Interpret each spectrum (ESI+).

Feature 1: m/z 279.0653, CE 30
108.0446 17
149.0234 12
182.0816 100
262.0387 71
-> C9H15N2O6S+; most likely C9H11NO6S as [M+NH4]+. No structure assigned. Confidence 1.00. Retention 1.8 min.
Annotated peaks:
- m/z 262.0387 C9H12NO6S+ loss of NH3
- m/z 182.0816 C9H12NO3+ loss of H3NO3S
- m/z 149.0234 C8H5O3+
- m/z 108.0446 C6H6NO+
Possible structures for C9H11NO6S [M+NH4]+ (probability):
- (4-acetamido-2-methoxyphenyl) hydrogen sulfate, COc1cc(NC(C)=O)ccc1OS(=O)(=O)O: 0.21
- COc1ccc(NC(C)=O)cc1OS(=O)(=O)O (in silico): 0.09
- 2-methoxyacetaminophen sulfate, COc1cc(OS(=O)(=O)O)ccc1NC(C)=O: 0.04
- other: 0.66

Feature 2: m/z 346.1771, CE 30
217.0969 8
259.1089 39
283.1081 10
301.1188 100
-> Tentative composition C18H24N3O4+. Confidence 0.79. Retention 1.9 min.
Annotated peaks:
- m/z 301.1188 C16H17N2O4+ loss of C2H7N
- m/z 283.1081 C16H15N2O3+ loss of C2H9NO
- m/z 259.1089 C14H15N2O3+ loss of C4H9NO
- m/z 217.0969 C12H13N2O2+

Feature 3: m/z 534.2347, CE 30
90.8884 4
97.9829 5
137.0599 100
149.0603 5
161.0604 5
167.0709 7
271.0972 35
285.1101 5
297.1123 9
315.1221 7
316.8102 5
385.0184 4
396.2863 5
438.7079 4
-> C27H36NO10+; most likely C27H32O10 as [M+NH4]+. No structure assigned. Class: Dibenzylbutane lignans. Confidence 0.95. Retention 1.9 min.
Annotated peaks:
- m/z 297.1123 C18H17O4+
- m/z 271.0972 C16H15O4+
- m/z 167.0709 C9H11O3+
- m/z 161.0604 C10H9O2+
- m/z 149.0603 C9H9O2+
- m/z 137.0599 C8H9O2+
Possible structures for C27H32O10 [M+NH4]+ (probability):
- COc1cc(C(O)C(CO)Oc2ccc(C(O)C(CO)c3ccc(O)c(OC)c3)cc2OC)ccc1O: 0.44
- COc1cc(C(O)C(CO)Oc2ccc(C(O)C(CO)Oc3ccccc3OC)cc2OC)ccc1O: 0.06
- other: 0.50

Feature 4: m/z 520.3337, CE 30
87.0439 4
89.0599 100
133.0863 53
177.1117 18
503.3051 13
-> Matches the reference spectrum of undecaethylene glycol. Formula C22H46O12, ion [M+NH4]+, structure OCCOCCOCCOCCOCCOCCOCCOCCOCCOCCOCCO. Retention 1.9 min.
Annotated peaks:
- m/z 177.1117 C8H17O4+ (piece *CCOCCOCCOCCO)
- m/z 133.0863 C6H13O3+ (piece *CCOCCOCCO)
- m/z 89.0599 C4H9O2+ (piece *CCOCCO)
- m/z 87.0439 C4H7O2+

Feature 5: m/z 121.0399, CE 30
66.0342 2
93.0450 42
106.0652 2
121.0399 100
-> The ion is C6H5N2O+. Confidence 0.98. Retention 1.9 min.
Annotated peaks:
- m/z 121.0399 C6H5N2O+ (precursor)
- m/z 93.0450 C5H5N2+ loss of CO
- m/z 66.0342 C4H4N+ loss of C2HNO

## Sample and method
Species: Homo sapiens
Mass spectrometer: Thermo Q Exactive Plus Orbitrap
Sample metadata: time: time point 7; method: HILIC, positive mode; material: jejunum lumen supernatant; factor: Time point 7
Study: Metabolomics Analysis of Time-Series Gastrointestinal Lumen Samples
